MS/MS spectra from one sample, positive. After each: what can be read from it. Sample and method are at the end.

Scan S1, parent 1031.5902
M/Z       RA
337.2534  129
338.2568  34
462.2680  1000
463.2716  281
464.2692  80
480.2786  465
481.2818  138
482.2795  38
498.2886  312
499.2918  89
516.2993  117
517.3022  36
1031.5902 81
Composition C52H91N2O14S2+; not identified further. Likely class: Steroids and steroid derivatives. Elutes at 4.9 min.
Peak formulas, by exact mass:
- m/z 464.2692 C22H42NO7S+
- m/z 498.2886 C26H44NO6S+
- m/z 516.2993 C26H46NO7S+
- m/z 1031.5902 precursor

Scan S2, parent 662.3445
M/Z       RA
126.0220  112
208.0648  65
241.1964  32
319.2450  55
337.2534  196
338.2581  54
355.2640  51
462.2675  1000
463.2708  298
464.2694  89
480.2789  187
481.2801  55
No annotation. Elutes at 5.0 min.

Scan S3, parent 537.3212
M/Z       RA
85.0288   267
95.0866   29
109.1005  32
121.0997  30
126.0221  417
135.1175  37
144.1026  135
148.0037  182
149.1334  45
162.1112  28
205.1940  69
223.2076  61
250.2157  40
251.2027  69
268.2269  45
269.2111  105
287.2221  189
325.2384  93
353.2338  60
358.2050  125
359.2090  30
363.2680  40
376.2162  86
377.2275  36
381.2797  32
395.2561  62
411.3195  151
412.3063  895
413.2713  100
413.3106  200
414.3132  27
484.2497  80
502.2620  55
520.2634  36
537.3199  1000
C25H49N2O8S+; most likely C25H48N2O8S as [M+H]+. No structure assigned. Likely class: Fatty Acyls. Elutes at 5.0 min.
Peak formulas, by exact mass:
- m/z 85.0288 C4H5O2+
- m/z 126.0221 C2H8NO3S+
- m/z 135.1175 C10H15+
- m/z 144.1026 C7H14NO2+
- m/z 149.1334 C11H17+
- m/z 250.2157 C16H28NO+
- m/z 268.2269 C16H30NO2+
- m/z 269.2111 C16H29O3+
- m/z 287.2221 C16H31O4+
- m/z 325.2384 C19H33O4+
- m/z 353.2338 C20H33O5+
- m/z 358.2050 C18H32NO4S+
- m/z 363.2680 C18H39N2O3S+
- m/z 376.2162 C18H34NO5S+
- m/z 377.2275 C17H33N2O7+
- m/z 395.2561 C18H39N2O5S+
- m/z 412.3063 C23H42NO5+
- m/z 413.2713 C23H41O4S+
- m/z 537.3199 precursor
Candidates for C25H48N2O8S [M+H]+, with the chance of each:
- 0.19 C[N+](C)(C)CC(CC(=O)[O-])OC(=O)CCCCCCCCCCCCCCC(=O)NCCS(=O)(=O)O (in silico)
- 0.81 not listed

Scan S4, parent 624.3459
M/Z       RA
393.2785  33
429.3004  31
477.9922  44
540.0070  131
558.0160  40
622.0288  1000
No annotation. Elutes at 5.0 min.

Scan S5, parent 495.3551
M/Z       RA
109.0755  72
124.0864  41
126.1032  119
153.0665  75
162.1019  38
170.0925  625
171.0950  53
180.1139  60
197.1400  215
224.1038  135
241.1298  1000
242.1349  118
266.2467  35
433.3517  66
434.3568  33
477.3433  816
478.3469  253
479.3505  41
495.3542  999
C26H47N4O5+; most likely C26H46N4O5 as [M+H]+. No structure assigned. Elutes at 5.2 min.
Peak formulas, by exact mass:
- m/z 109.0755 C6H9N2+
- m/z 124.0864 C6H10N3+
- m/z 126.1032 C6H12N3+
- m/z 153.0665 C7H9N2O2+
- m/z 170.0925 C7H12N3O2+
- m/z 180.1139 C9H14N3O+
- m/z 197.1400 C9H17N4O+
- m/z 224.1038 C10H14N3O3+
- m/z 241.1298 C10H17N4O3+
- m/z 477.3433 C26H45N4O4+
- m/z 495.3542 precursor
Candidates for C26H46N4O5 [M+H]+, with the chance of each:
- 0.06 CCCCCCCCCCCCCC(O)CC(=O)NCCC(=O)NC(Cc1cncn1C)C(=O)O (in silico)
- 0.04 Cn1cncc1CC(NC(=O)CCNC(=O)CCCCCCCCCCCCCCCO)C(=O)O (in silico)
- 0.90 not listed

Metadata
Organism: Acinonyx jubatus
Acquired on: maXis
Material: feces
Health: healthy
Method: C18 positive ESI maXis
Treatment: original diet (Special Beef)
Dataset: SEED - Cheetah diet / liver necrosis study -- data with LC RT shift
